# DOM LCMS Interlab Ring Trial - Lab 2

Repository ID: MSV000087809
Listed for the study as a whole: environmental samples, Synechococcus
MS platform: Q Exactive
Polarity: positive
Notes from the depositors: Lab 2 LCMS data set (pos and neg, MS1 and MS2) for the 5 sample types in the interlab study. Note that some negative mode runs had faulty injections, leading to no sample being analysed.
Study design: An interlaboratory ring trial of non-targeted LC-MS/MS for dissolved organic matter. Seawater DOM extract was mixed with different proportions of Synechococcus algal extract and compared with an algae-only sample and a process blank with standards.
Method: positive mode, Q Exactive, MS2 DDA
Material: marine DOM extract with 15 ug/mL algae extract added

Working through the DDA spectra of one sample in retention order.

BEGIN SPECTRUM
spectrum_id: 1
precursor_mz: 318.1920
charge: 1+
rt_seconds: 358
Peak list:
(95.0858 19.6) [C7H11+]  (97.0651 93.6) [C6H9O+]  (99.0443 100.0) [C5H7O2+]  (101.0601 53.0) [C5H9O2+]  (109.0651 18.1) [C7H9O+]  (109.1015 15.6) [C8H13+]
(111.0443 13.8) [C6H7O2+]  (111.0808 10.1) [C7H11O+]  (113.0599 14.8) [C6H9O2+]  (115.0755 47.1) [C6H11O2+]  (123.0805 25.5)  (125.0599 10.7) [C7H9O2+]
(137.0960 15.4)  (155.1065 12.8) [C9H15O2+]  (157.0860 42.3) [C8H13O3+]  (165.0910 12.0) [C10H13O2+]  (169.0861 18.5) [C9H13O3+]  (183.1013 10.7) [C10H15O3+]
(205.1224 11.7) [C13H17O2+]  (223.1330 11.1) [C13H19O3+ loss of C2H9NO3]  (226.1801 13.5) [C13H24NO2+ loss of C2H4O4]  (241.1071 12.2) [C12H17O5+ loss of C3H11NO]  (251.1281 14.2) [C14H19O4+ loss of CH9NO2]  (265.1432 10.2) [C15H21O4+ loss of 2 H2O + NH3]
(269.1021 11.7)  (283.1542 13.4) [C15H23O5+ loss of H2O + NH3]  (301.1648 12.4) [C15H25O6+ loss of NH3]  (303.0452 11.7)
END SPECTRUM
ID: Composition C15H28NO6+; not identified further.

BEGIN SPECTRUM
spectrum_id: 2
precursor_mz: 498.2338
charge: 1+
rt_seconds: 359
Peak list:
(95.0857 33.2) [C7H11+]  (97.0650 100.0) [C6H9O+]  (99.0444 68.4) [C5H7O2+]  (101.0603 30.3) [C5H9O2+]  (109.0651 52.6) [C7H9O+]  (111.0446 31.0) [C6H7O2+]
(113.0598 40.0) [C6H9O2+]  (115.0758 40.4) [C6H11O2+]  (123.0805 38.3)  (199.1328 57.0) [C11H19O3+]  (325.1432 29.7)  (334.2760 34.6)
(339.1594 32.6) [C21H23O4+]  (343.1548 33.7)  (357.1708 31.1) [C21H25O5+]  (385.1666 44.5)  (403.1302 36.4)  (403.1830 37.2) [C18H29NO9+•]
(413.1594 35.2) [C23H25O7+ loss of CH11NO3]  (417.1942 47.2)  (431.1769 42.0)  (435.1580 38.7)  (445.1858 39.7) [C24H29O8+ loss of 2 H2O + NH3]  (449.1395 38.3)
(449.1943 40.5)  (463.2032 91.8)  (481.1666 32.5)  (481.2085 34.2)
END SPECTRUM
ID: Composition C24H36NO10+; not identified further.

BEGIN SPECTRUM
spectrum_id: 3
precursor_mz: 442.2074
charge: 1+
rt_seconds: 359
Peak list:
(59.0494 46.4) [C3H7O+]  (97.0652 31.7) [C6H9O+]  (101.0602 29.7) [C5H9O2+]  (109.0651 27.6) [C7H9O+]  (117.0548 44.5) [C5H9O3+]  (123.0807 28.6)
(131.0704 26.9) [C6H11O3+]  (269.1169 34.5)  (273.1126 30.4)  (287.1279 51.4)  (297.1118 28.0) [C18H17O4+]  (301.1077 26.7)
(301.1436 44.6) [C18H21O4+]  (305.1387 27.0) [C17H21O5+]  (315.1230 55.4) [C18H19O5+]  (319.1547 28.0) [C18H23O5+]  (329.1394 58.6) [C19H21O5+]  (333.1337 41.7) [C18H21O6+]
(347.1494 75.9) [C19H23O6+ loss of C2H9NO3]  (351.1443 27.5) [C18H23O7+ loss of C3H9NO2]  (361.1650 34.9) [C20H25O6+ loss of CH7NO3]  (365.1600 46.7) [C19H25O7+ loss of C2H7NO2]  (375.1443 73.5) [C20H23O7+ loss of CH9NO2]  (379.1783 43.9)
(389.1556 40.9)  (393.1570 74.6)  (407.1696 100.0) [C21H27O8+ loss of H2O + NH3]  (425.1842 62.8)
END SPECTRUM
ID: C21H32NO9+; most likely C21H28O9 as [M+NH4]+. No structure assigned.

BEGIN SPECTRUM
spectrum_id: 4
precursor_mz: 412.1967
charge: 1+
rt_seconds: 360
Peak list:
(97.0650 23.5) [C6H9O+]  (99.0443 18.8) [C5H7O2+]  (101.0601 19.1) [C5H9O2+]  (123.0804 20.6)  (215.1073 20.4) [C14H15O2+]  (229.1228 20.9) [C15H17O2+]
(243.1376 19.6) [C16H19O2+]  (257.1172 31.5)  (271.1331 23.6) [C17H19O3+]  (275.1278 18.3) [C16H19O4+]  (285.1122 23.0) [C17H17O4+]  (289.1435 22.6) [C17H21O4+]
(299.1282 44.4) [C18H19O4+]  (303.1231 25.2) [C17H19O5+]  (303.1596 21.3) [C18H23O4+]  (313.1438 15.5) [C19H21O4+ loss of CH9NO4]  (317.1388 55.7) [C18H21O5+ loss of C2H9NO3]  (327.1228 20.0) [C19H19O5+ loss of CH11NO3]
(331.1545 42.9) [C19H23O5+ loss of CH7NO3]  (335.1494 44.8) [C18H23O6+ loss of C2H7NO2]  (345.1335 49.1) [C19H21O6+ loss of CH9NO2]  (349.1651 44.6) [C19H25O6+ loss of CH5NO2]  (359.1487 35.1) [C20H23O6+ loss of 2 H2O + NH3]  (359.1866 22.1)
(363.1440 64.7) [C19H23O7+ loss of CH7NO]  (377.1592 100.0) [C20H25O7+ loss of H2O + NH3]  (377.1978 22.1)  (395.1696 85.1) [C20H27O8+ loss of NH3]
END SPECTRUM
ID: C20H30NO8+; most likely C20H26O8 as [M+NH4]+. No structure assigned.

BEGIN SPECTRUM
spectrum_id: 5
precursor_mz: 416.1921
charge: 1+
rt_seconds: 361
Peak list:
(97.0651 36.2) [C6H9O+]  (109.0650 33.1) [C7H9O+]  (123.0805 41.4)  (169.0863 36.1) [C9H13O3+]  (229.0868 33.9)  (233.1179 37.6) [C14H17O3+]
(247.0972 36.4)  (261.1124 58.4)  (275.0942 34.1)  (275.1243 32.7)  (279.1228 32.5) [C15H19O5+]  (289.1071 70.9) [C16H17O5+]
(293.1385 40.2) [C16H21O5+]  (303.1230 44.9) [C17H19O5+]  (303.1596 32.9) [C18H23O4+]  (307.1180 55.3) [C16H19O6+]  (317.1021 32.8) [C17H17O6+ loss of C2H13NO3]  (321.1339 92.8) [C17H21O6+ loss of C2H9NO3]
(335.1128 36.5) [C17H19O7+ loss of C2H11NO2]  (339.1441 66.7) [C17H23O7+ loss of C2H7NO2]  (349.1279 89.4) [C18H21O7+ loss of CH9NO2]  (349.1657 42.2)  (353.1596 49.0) [C18H25O7+ loss of CH5NO2]  (363.1846 35.7)
(367.1383 87.1) [C18H23O8+ loss of CH7NO]  (381.1534 100.0) [C19H25O8+ loss of H2O + NH3]  (381.1922 52.6)  (399.1623 49.1)
END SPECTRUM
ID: Composition C19H30NO9+; not identified further.

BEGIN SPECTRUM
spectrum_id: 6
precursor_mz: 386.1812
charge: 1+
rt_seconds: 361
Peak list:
(123.0805 26.5)  (167.0702 27.2) [C9H11O3+]  (203.1062 31.0) [C13H15O2+]  (231.1018 44.3)  (245.1171 40.5) [C15H17O3+]  (249.1121 25.0) [C14H17O4+]
(259.0975 40.3) [C15H15O4+]  (263.1288 34.6) [C15H19O4+]  (273.1131 38.1) [C16H17O4+]  (277.1082 38.5)  (277.1442 25.1) [C16H21O4+]  (291.1237 77.8) [C16H19O5+ loss of C2H9NO3]
(291.1597 27.4) [C17H23O4+ loss of CH5NO4]  (301.1447 30.7)  (305.1393 35.4) [C17H21O5+ loss of CH7NO3]  (305.1758 28.7)  (309.1342 58.7) [C16H21O6+ loss of C2H7NO2]  (319.1187 60.8) [C17H19O6+ loss of CH9NO2]
(319.1554 68.0)  (323.1502 57.2)  (333.1337 26.0) [C18H21O6+ loss of 2 H2O + NH3]  (333.1706 32.0)  (337.1293 100.0) [C17H21O7+ loss of CH7NO]  (337.1660 32.1)
(351.1444 90.5) [C18H23O7+ loss of H2O + NH3]  (351.1815 58.1)  (369.1549 88.6) [C18H25O8+ loss of NH3]  (369.1927 33.4)
END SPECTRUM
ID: C18H28NO8+; most likely C18H24O8 as [M+NH4]+. No structure assigned.

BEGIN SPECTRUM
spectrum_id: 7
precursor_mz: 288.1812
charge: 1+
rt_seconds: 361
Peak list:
(97.0652 7.2) [C6H9O+]  (99.0444 8.4) [C5H7O2+]  (101.0602 5.6) [C5H9O2+]  (107.0856 5.0) [C8H11+]  (109.0651 5.4) [C7H9O+]  (111.0443 18.4) [C6H7O2+]
(111.0807 8.6) [C7H11O+]  (113.0599 10.8) [C6H9O2+]  (123.0806 17.5)  (133.1012 14.7) [C10H13+]  (147.1167 6.0) [C11H15+]  (151.1117 4.9) [C10H15O+]
(153.0911 6.0) [C9H13O2+]  (157.1012 5.2) [C12H13+]  (161.0961 10.9) [C11H13O+]  (175.1117 34.0) [C12H15O+]  (179.1066 9.6) [C11H15O2+]  (185.0961 6.3) [C13H13O+]
(193.0860 4.8) [C11H13O3+ loss of C3H13NO2]  (193.1221 37.0) [C12H17O2+ loss of C2H9NO3]  (203.1065 50.9) [C13H15O2+ loss of CH11NO3]  (207.1381 4.8) [C13H19O2+ loss of CH7NO3]  (211.1326 6.0) [C12H19O3+ loss of C2H7NO2]  (221.1174 79.2) [C13H17O3+ loss of CH9NO2]
(235.1332 17.2) [C14H19O3+ loss of 2 H2O + NH3]  (239.1279 100.0) [C13H19O4+ loss of CH7NO]  (253.1436 17.3) [C14H21O4+ loss of H2O + NH3]  (271.1540 20.6) [C14H23O5+ loss of NH3]
END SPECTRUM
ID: Composition C14H26NO5+; not identified further.

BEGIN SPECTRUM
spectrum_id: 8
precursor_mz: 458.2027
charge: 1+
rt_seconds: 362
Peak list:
(109.0649 33.6) [C7H9O+]  (169.0859 33.7) [C9H13O3+]  (243.1021 41.0) [C15H15O3+]  (257.1177 35.3)  (261.1125 32.7) [C15H17O4+]  (271.0977 34.6)
(271.1326 32.1)  (275.1277 34.9) [C16H19O4+]  (285.1127 43.8)  (289.1076 42.1)  (303.1232 61.4)  (313.1075 35.6) [C18H17O5+]
(317.1386 50.9) [C18H21O5+]  (331.1180 75.4) [C18H19O6+]  (345.1338 52.9) [C19H21O6+]  (349.1280 55.1) [C18H21O7+]  (359.1114 38.8)  (363.1439 100.0) [C19H23O7+ loss of C2H9NO3]
(373.1231 31.7)  (377.1188 34.6)  (377.1612 37.9)  (381.1552 42.4) [C19H25O8+ loss of C2H7NO2]  (391.1349 83.5)  (395.1709 35.3) [C20H27O8+ loss of CH5NO2]
(405.1992 33.6) [C18H31NO9+•]  (409.1483 94.3) [C20H25O9+ loss of CH7NO]  (423.1607 97.9)  (441.1744 46.7) [C21H29O10+ loss of NH3]
END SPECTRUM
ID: Composition C21H32NO10+; not identified further.

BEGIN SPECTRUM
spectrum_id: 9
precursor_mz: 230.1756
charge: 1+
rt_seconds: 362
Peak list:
(57.0701 2.6)  (69.0699 3.8)  (83.0856 2.9)  (85.0649 3.9)  (93.0702 2.0)  (107.0858 3.3)
(109.1014 5.9) [C8H13+]  (111.0807 5.1) [C7H11O+]  (114.0915 57.6)  (119.0857 6.4) [C9H11+]  (121.1013 20.0)  (129.0910 2.6)
(135.1167 5.3) [C10H15+ loss of C2H9NO3]  (137.0960 27.6)  (146.1176 10.0)  (148.1202 7.7)  (149.1325 16.4) [C11H17+ loss of CH7NO3]  (153.1274 4.1) [C10H17O+ loss of C2H7NO2]
(155.1067 2.5)  (159.1167 2.8)  (166.1308 3.3)  (167.1431 3.2)  (176.1155 2.0)  (177.1272 27.4) [C12H17O+ loss of 2 H2O + NH3]
(180.1098 2.9)  (195.1377 100.0) [C12H19O2+ loss of H2O + NH3]  (198.1489 2.5)  (213.1483 15.2) [C12H21O3+ loss of NH3]
END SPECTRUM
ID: Composition C12H24NO3+; not identified further. Class: Lactones.

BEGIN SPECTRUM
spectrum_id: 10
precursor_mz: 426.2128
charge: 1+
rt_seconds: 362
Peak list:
(97.0651 33.9) [C6H9O+]  (99.0444 22.9) [C5H7O2+]  (101.0601 24.2) [C5H9O2+]  (109.0651 21.3) [C7H9O+]  (113.0600 21.0) [C6H9O2+]  (123.0806 20.3)
(271.1326 21.0)  (285.1486 26.9) [C18H21O3+]  (299.1283 20.2) [C18H19O4+]  (303.1595 20.0) [C18H23O4+]  (313.1437 38.8) [C19H21O4+]  (317.1386 24.1) [C18H21O5+]
(331.1173 23.9) [C18H19O6+ loss of C3H13NO2]  (331.1547 52.0) [C19H23O5+ loss of C2H9NO3]  (341.1386 22.8) [C20H21O5+ loss of CH11NO3]  (345.1699 39.0) [C20H25O5+ loss of CH7NO3]  (349.1280 28.3) [C18H21O7+ loss of C3H11NO]  (349.1660 27.4)
(359.1492 45.3) [C20H23O6+ loss of CH9NO2]  (363.1470 21.3)  (363.1817 32.5)  (373.1641 36.7) [C21H25O6+ loss of 2 H2O + NH3]  (377.1214 24.7)  (377.1598 44.5) [C20H25O7+ loss of CH7NO]
(391.1361 24.7)  (391.1749 100.0) [C21H27O7+ loss of H2O + NH3]  (409.1467 27.0)  (409.1912 70.7)
END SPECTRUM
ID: C21H32NO8+; most likely C21H28O8 as [M+NH4]+. No structure assigned.

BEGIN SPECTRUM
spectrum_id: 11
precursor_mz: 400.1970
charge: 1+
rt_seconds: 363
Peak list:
(109.0650 19.0) [C7H9O+]  (123.0803 20.5)  (217.1220 21.6) [C14H17O2+]  (227.1067 22.6)  (231.1018 19.6)  (245.1175 31.0)
(259.1329 37.0) [C16H19O3+]  (273.1120 38.0) [C16H17O4+]  (277.1073 20.3)  (277.1432 27.7) [C16H21O4+]  (287.1279 48.0) [C17H19O4+]  (291.1223 27.8) [C16H19O5+]
(305.1384 68.6) [C17H21O5+ loss of C2H9NO3]  (315.1230 22.9) [C18H19O5+ loss of CH11NO3]  (319.1171 19.0) [C17H19O6+ loss of C2H11NO2]  (319.1543 43.8) [C18H23O5+ loss of CH7NO3]  (323.1125 21.9) [C16H19O7+ loss of C3H11NO]  (323.1490 39.6) [C17H23O6+ loss of C2H7NO2]
(333.1333 67.1) [C18H21O6+ loss of CH9NO2]  (337.1278 19.9) [C17H21O7+ loss of C2H9NO]  (337.1652 42.3) [C18H25O6+ loss of CH5NO2]  (347.1489 34.2) [C19H23O6+ loss of 2 H2O + NH3]  (351.1063 20.8)  (351.1437 78.9) [C18H23O7+ loss of CH7NO]
(365.1593 100.0) [C19H25O7+ loss of H2O + NH3]  (365.1968 20.9)  (383.1703 65.2) [C19H27O8+ loss of NH3]  (400.1956 27.3) [C19H30NO8+ precursor]
END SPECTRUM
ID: C19H30NO8+; most likely C19H26O8 as [M+NH4]+. No structure assigned.

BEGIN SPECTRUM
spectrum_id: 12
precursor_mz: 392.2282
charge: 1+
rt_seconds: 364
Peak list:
(55.0545 14.1) [C4H7+]  (57.0337 13.3) [C3H5O+]  (59.0494 12.1) [C3H7O+]  (67.0543 11.5) [C5H7+]  (69.0699 16.9) [C5H9+]  (71.0492 14.1) [C4H7O+]
(81.0700 13.1) [C6H9+]  (93.0701 12.5) [C7H9+]  (95.0495 11.2) [C6H7O+]  (95.0857 20.0) [C7H11+]  (97.0651 100.0) [C6H9O+]  (99.0443 52.0) [C5H7O2+]
(101.0600 49.1) [C5H9O2+]  (109.0650 40.6) [C7H9O+]  (111.0443 16.3) [C6H7O2+]  (111.0806 21.4) [C7H11O+]  (113.0599 68.5) [C6H9O2+]  (115.0756 34.3) [C6H11O2+]
(121.1013 11.1)  (123.0805 35.5)  (125.0597 13.2) [C7H9O2+]  (127.0754 11.0) [C7H11O2+]  (131.0702 15.2) [C6H11O3+]  (137.0960 15.0)
(139.0751 11.2) [C8H11O2+]  (157.0861 13.3) [C8H13O3+]  (169.0859 25.2) [C9H13O3+]  (375.1810 15.4)
END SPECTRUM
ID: C18H34NO8+; most likely C18H30O8 as [M+NH4]+. No structure assigned.
Chance of each structure for C18H30O8 [M+NH4]+: CC(OCC1CO1)C(OCC1CO1)C(OCC1CO1)C(C)OCC1CO1 0.07 | C(OCC(COCC1CO1)C(COCC1CO1)COCC1CO1)C1CO1 0.04 | something else 0.89

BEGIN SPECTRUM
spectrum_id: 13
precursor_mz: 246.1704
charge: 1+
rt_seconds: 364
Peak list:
(79.0543 5.2) [C6H7+]  (81.0700 6.1) [C6H9+]  (95.0493 11.0) [C6H7O+]  (95.0857 4.5) [C7H11+]  (105.0701 5.0) [C8H9+]  (107.0858 5.4) [C8H11+]
(109.0650 11.8) [C7H9O+]  (113.0599 23.8) [C6H9O2+]  (119.0857 5.6) [C9H11+]  (123.0804 6.3)  (123.1168 6.6) [C9H15+]  (133.1012 15.4) [C10H13+]
(135.0806 5.0) [C9H11O+]  (147.1168 26.9) [C11H15+ loss of CH9NO4]  (151.1117 38.2) [C10H15O+ loss of C2H9NO3]  (165.1274 18.8) [C11H17O+ loss of CH7NO3]  (169.0858 16.0) [C9H13O3+ loss of C3H11NO]  (171.1011 8.2) [C9H15O3+ loss of C3H9NO]
(175.1116 7.0) [C12H15O+ loss of H9NO3]  (179.1064 75.7) [C11H15O2+ loss of CH9NO2]  (193.1222 20.5) [C12H17O2+ loss of 2 H2O + NH3]  (197.1170 27.3) [C11H17O3+ loss of CH7NO]  (204.0657 4.6)  (211.1327 41.6) [C12H19O3+ loss of H2O + NH3]
(228.1391 7.2)  (229.1068 5.1)  (229.1435 100.0) [C12H21O4+ loss of NH3]  (232.0606 6.0)
END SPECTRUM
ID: Composition C12H24NO4+; not identified further.

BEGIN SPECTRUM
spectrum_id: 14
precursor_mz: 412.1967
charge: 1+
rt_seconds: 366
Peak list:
(97.0651 42.6) [C6H9O+]  (99.0443 30.5) [C5H7O2+]  (101.0601 20.6) [C5H9O2+]  (113.0599 23.4) [C6H9O2+]  (123.0805 20.6)  (215.1071 20.5) [C14H15O2+]
(229.1223 25.3) [C15H17O2+]  (257.1177 29.6)  (271.1328 30.6) [C17H19O3+]  (275.1275 24.8) [C16H19O4+]  (285.1125 27.1) [C17H17O4+]  (289.1068 28.1)
(289.1433 31.1) [C17H21O4+]  (299.1280 39.3) [C18H19O4+]  (303.1230 30.7) [C17H19O5+]  (303.1592 21.4) [C18H23O4+]  (317.1386 63.2) [C18H21O5+ loss of C2H9NO3]  (331.1541 35.9) [C19H23O5+ loss of CH7NO3]
(335.1490 41.4) [C18H23O6+ loss of C2H7NO2]  (345.1333 58.6) [C19H21O6+ loss of CH9NO2]  (349.1647 47.0) [C19H25O6+ loss of CH5NO2]  (359.1481 28.1) [C20H23O6+ loss of 2 H2O + NH3]  (359.1861 22.1)  (363.1440 64.6) [C19H23O7+ loss of CH7NO]
(377.1588 100.0) [C20H25O7+ loss of H2O + NH3]  (377.1973 29.0)  (395.1695 99.8) [C20H27O8+ loss of NH3]  (412.2021 32.5)
END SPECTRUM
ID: C20H30NO8+; most likely C20H26O8 as [M+NH4]+. No structure assigned.

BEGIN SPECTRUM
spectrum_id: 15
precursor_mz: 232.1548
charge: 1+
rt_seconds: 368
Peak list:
(67.0543 2.0)  (91.0544 5.1) [C7H7+]  (93.0701 4.5) [C7H9+]  (95.0857 9.0) [C7H11+]  (101.0237 7.4) [C4H5O3+]  (105.0702 1.2)
(109.1014 7.4) [C8H13+]  (119.0856 63.9) [C9H11+]  (123.0804 3.8)  (129.0911 1.1)  (137.0960 84.3)  (139.0752 1.1)
(147.0804 13.4) [C10H11O+ loss of CH11NO3]  (151.0757 1.9)  (155.1067 7.8) [C9H15O2+ loss of C2H7NO2]  (165.0909 95.3) [C10H13O2+ loss of CH9NO2]  (169.1223 3.9)  (179.1068 1.1)
(183.1013 15.4) [C10H15O3+ loss of CH7NO]  (197.1170 41.0) [C11H17O3+ loss of H2O + NH3]  (201.1119 100.0) [C10H17O4+ loss of CH5N]  (215.1279 50.0) [C11H19O4+ loss of NH3]
END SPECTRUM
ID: Composition C11H22NO4+; not identified further.

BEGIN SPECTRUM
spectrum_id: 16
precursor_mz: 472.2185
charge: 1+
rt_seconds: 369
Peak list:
(97.0653 42.2) [C6H9O+]  (99.0443 31.4) [C5H7O2+]  (123.0807 33.4)  (231.1014 30.1) [C14H15O3+]  (257.1190 30.2) [C19H15N+•]  (285.1125 31.7)
(299.1277 57.5)  (303.1233 40.3)  (317.1389 53.8)  (327.1236 50.9) [C19H19O5+]  (331.1175 43.1)  (331.1549 38.9) [C19H23O5+]
(345.1335 66.8) [C19H21O6+]  (359.1491 53.4) [C20H23O6+]  (363.1439 50.0) [C19H23O7+]  (373.1282 35.8) [C20H21O7+ loss of C2H13NO3]  (377.1606 95.7) [C20H25O7+ loss of C2H9NO3]  (387.1431 53.5) [C21H23O7+ loss of CH11NO3]
(391.1346 36.8)  (391.1807 40.4)  (395.1734 37.6)  (405.1542 100.0) [C21H25O8+ loss of CH9NO2]  (409.1941 34.7)  (419.1638 35.5)
(423.1217 29.0)  (423.1713 80.9)  (437.1798 99.6) [C22H29O9+ loss of H2O + NH3]  (455.1983 53.2)
END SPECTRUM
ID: Composition C22H34NO10+; not identified further.

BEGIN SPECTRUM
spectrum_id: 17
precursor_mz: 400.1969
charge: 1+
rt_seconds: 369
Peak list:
(99.0444 20.6) [C5H7O2+]  (123.0807 25.6)  (139.0754 21.0) [C8H11O2+]  (203.1062 21.1) [C13H15O2+]  (227.1072 33.6)  (231.1026 20.8)
(245.1172 39.7)  (255.1011 19.7) [C16H15O3+]  (259.1329 39.0) [C16H19O3+]  (263.1281 23.0) [C15H19O4+]  (273.1122 40.8) [C16H17O4+]  (277.1432 29.2) [C16H21O4+]
(287.1275 47.3) [C17H19O4+]  (291.1227 31.0) [C16H19O5+]  (305.1383 70.8) [C17H21O5+ loss of C2H9NO3]  (309.1337 19.0) [C16H21O6+ loss of C3H9NO2]  (315.1225 25.3) [C18H19O5+ loss of CH11NO3]  (319.1171 24.1) [C17H19O6+ loss of C2H11NO2]
(319.1543 37.2) [C18H23O5+ loss of CH7NO3]  (323.1494 39.4) [C17H23O6+ loss of C2H7NO2]  (333.1333 61.6) [C18H21O6+ loss of CH9NO2]  (337.1648 38.6) [C18H25O6+ loss of CH5NO2]  (347.1490 30.0) [C19H23O6+ loss of 2 H2O + NH3]  (351.1437 88.5) [C18H23O7+ loss of CH7NO]
(365.1591 100.0) [C19H25O7+ loss of H2O + NH3]  (365.1967 25.0)  (383.1309 19.9)  (383.1709 55.1) [C19H27O8+ loss of NH3]
END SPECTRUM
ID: Composition C19H30NO8+; not identified further.

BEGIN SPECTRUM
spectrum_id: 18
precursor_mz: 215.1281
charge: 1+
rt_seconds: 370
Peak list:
(67.0542 3.8)  (69.0698 1.6)  (79.0542 1.6)  (81.0700 1.8)  (91.0544 9.3) [C7H7+]  (93.0701 7.5) [C7H9+]
(95.0495 1.5)  (95.0858 14.8) [C7H11+]  (97.0651 4.1) [C6H9O+]  (99.0443 1.8)  (101.0237 7.2) [C4H5O3+]  (105.0701 1.9)
(109.0651 1.5)  (109.1014 13.4) [C8H13+]  (119.0856 90.8) [C9H11+ loss of C2H8O4]  (121.1012 1.4)  (123.0805 9.8)  (133.1007 1.6)
(137.0960 100.0)  (147.0804 18.4) [C10H11O+ loss of CH8O3]  (155.1068 7.2) [C9H15O2+ loss of C2H4O2]  (165.0909 66.9) [C10H13O2+ loss of CH6O2]  (169.1220 2.3)  (179.1065 1.4)
(183.1021 9.7) [C10H15O3+ loss of CH4O]  (197.1168 12.1) [C11H17O3+ loss of H2O]  (201.1120 48.4) [C10H17O4+ loss of CH2]  (215.1275 4.5) [C11H19O4+ precursor]
END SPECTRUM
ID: Composition C11H19O4+; not identified further. May be an in-source fragment.

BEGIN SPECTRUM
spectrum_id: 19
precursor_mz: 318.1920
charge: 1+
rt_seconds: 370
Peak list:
(59.0493 7.6) [C3H7O+]  (95.0857 17.0) [C7H11+]  (97.0651 72.8) [C6H9O+]  (99.0443 100.0) [C5H7O2+]  (101.0600 43.6) [C5H9O2+]  (109.0650 16.6) [C7H9O+]
(109.1015 9.7) [C8H13+]  (111.0443 9.3) [C6H7O2+]  (113.0599 12.5) [C6H9O2+]  (115.0755 40.7) [C6H11O2+]  (123.0805 22.0)  (125.0597 10.1) [C7H9O2+]
(137.0960 15.8)  (141.0909 8.6) [C8H13O2+]  (155.1067 9.0) [C9H15O2+]  (157.0859 42.3) [C8H13O3+]  (165.0908 8.3) [C10H13O2+]  (169.0859 14.7) [C9H13O3+]
(183.1014 9.4) [C10H15O3+]  (191.1065 8.8) [C12H15O2+]  (205.1222 8.2) [C13H17O2+]  (223.1331 12.8) [C13H19O3+ loss of C2H9NO3]  (233.1177 9.9) [C14H17O3+ loss of CH11NO3]  (241.1069 8.4) [C12H17O5+ loss of C3H11NO]
(251.1280 17.7) [C14H19O4+ loss of CH9NO2]  (265.1436 24.0) [C15H21O4+ loss of 2 H2O + NH3]  (283.1541 13.3) [C15H23O5+ loss of H2O + NH3]  (301.1651 10.5) [C15H25O6+ loss of NH3]
END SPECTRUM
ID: Composition C15H28NO6+; not identified further.

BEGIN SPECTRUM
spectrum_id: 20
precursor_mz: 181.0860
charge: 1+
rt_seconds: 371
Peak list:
(55.0182 9.0) [C3H3O+]  (67.0543 11.0) [C5H7+]  (79.0543 12.6) [C6H7+]  (81.0700 6.9) [C6H9+]  (91.0545 8.1) [C7H7+ loss of C3H6O3]  (93.0702 37.6) [C7H9+ loss of C3H4O3]
(95.0858 6.7) [C7H11+ loss of C3H2O3]  (107.0495 6.3) [C7H7O+ loss of C3H6O2]  (107.0858 21.2) [C8H11+ loss of C2H2O3]  (109.1015 7.7) [C8H13+ loss of C2O3]  (111.0443 22.9) [C6H7O2+ loss of C4H6O]  (111.0807 15.5) [C7H11O+ loss of C3H2O2]
(116.9721 12.3)  (117.0701 14.1) [C9H9+ loss of CH2O2 + H2O]  (119.0856 5.7) [C9H11+ loss of CH2O3]  (121.0650 14.5) [C8H9O+ loss of C2H4O2]  (121.1013 31.4)  (123.0806 85.1)
(125.0596 10.5) [C7H9O2+ loss of C3H4O]  (135.0804 83.1) [C9H11O+ loss of CH2O2]  (135.1166 8.4)  (139.0753 31.2) [C8H11O2+ loss of C2H2O]  (139.9877 9.7)  (145.1011 5.2)
(153.0911 100.0) [C9H13O2+ loss of CO]  (163.0753 15.1) [C10H11O2+ loss of H2O]  (163.1116 10.9)  (181.0858 83.9) [C10H13O3+ precursor]
END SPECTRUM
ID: Composition C10H13O3+; not identified further.

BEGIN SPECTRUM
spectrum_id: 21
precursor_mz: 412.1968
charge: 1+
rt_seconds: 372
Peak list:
(59.0494 31.2) [C3H7O+]  (95.0857 21.4) [C7H11+]  (97.0651 63.6) [C6H9O+]  (99.0443 48.7) [C5H7O2+]  (101.0601 32.0) [C5H9O2+]  (111.0806 23.7) [C7H11O+]
(113.0599 50.4) [C6H9O2+]  (123.0806 31.3)  (131.0705 32.6) [C6H11O3+]  (239.1076 22.1)  (257.1176 30.1)  (271.1331 35.7) [C17H19O3+]
(275.1277 25.6) [C16H19O4+]  (285.1127 35.6) [C17H17O4+]  (289.1434 30.7) [C17H21O4+]  (299.1281 38.4) [C18H19O4+]  (303.1230 29.9) [C17H19O5+]  (317.1388 70.5) [C18H21O5+ loss of C2H9NO3]
(331.1544 38.9) [C19H23O5+ loss of CH7NO3]  (335.1495 44.4) [C18H23O6+ loss of C2H7NO2]  (345.1335 58.8) [C19H21O6+ loss of CH9NO2]  (349.1649 47.2) [C19H25O6+ loss of CH5NO2]  (359.1485 31.7) [C20H23O6+ loss of 2 H2O + NH3]  (363.1438 78.7) [C19H23O7+ loss of CH7NO]
(377.1589 100.0) [C20H25O7+ loss of H2O + NH3]  (377.1979 36.4)  (395.1700 77.6) [C20H27O8+ loss of NH3]  (412.1996 34.9) [C20H30NO8+ precursor]
END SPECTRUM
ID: C20H30NO8+; most likely C20H26O8 as [M+NH4]+. No structure assigned.

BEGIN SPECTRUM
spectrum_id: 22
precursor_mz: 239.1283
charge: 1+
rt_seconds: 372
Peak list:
(85.0286 13.4) [C4H5O2+]  (93.0702 12.6) [C7H9+]  (95.0858 10.6) [C7H11+]  (101.0237 23.6) [C4H5O3+]  (101.0601 11.2) [C5H9O2+]  (105.0701 8.7) [C8H9+]
(107.0495 9.1) [C7H7O+]  (109.0651 21.5) [C7H9O+]  (111.0443 42.7) [C6H7O2+]  (119.0857 15.6) [C9H11+]  (121.1013 70.4)  (123.0442 13.2) [C7H7O2+]
(123.0805 25.1)  (133.1012 18.4) [C10H13+]  (135.1168 12.3) [C10H15+]  (137.0597 26.8) [C8H9O2+]  (147.1168 12.2) [C11H15+ loss of C2H4O4]  (157.1012 17.9) [C12H13+ loss of CH6O4]
(161.0961 23.7) [C11H13O+ loss of C2H6O3]  (175.1117 53.5) [C12H15O+ loss of CH2O2 + H2O]  (179.1065 51.6) [C11H15O2+ loss of C2H4O2]  (185.0959 9.5) [C13H13O+ loss of 3 H2O]  (193.1222 59.5) [C12H17O2+ loss of CH2O2]  (203.1064 51.4) [C13H15O2+ loss of 2 H2O]
(207.1016 40.1) [C12H15O3+ loss of CH4O]  (211.1326 10.4) [C12H19O3+ loss of CO]  (221.1173 43.5) [C13H17O3+ loss of H2O]  (239.1277 100.0) [C13H19O4+ precursor]
END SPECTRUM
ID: Composition C13H19O4+; not identified further.
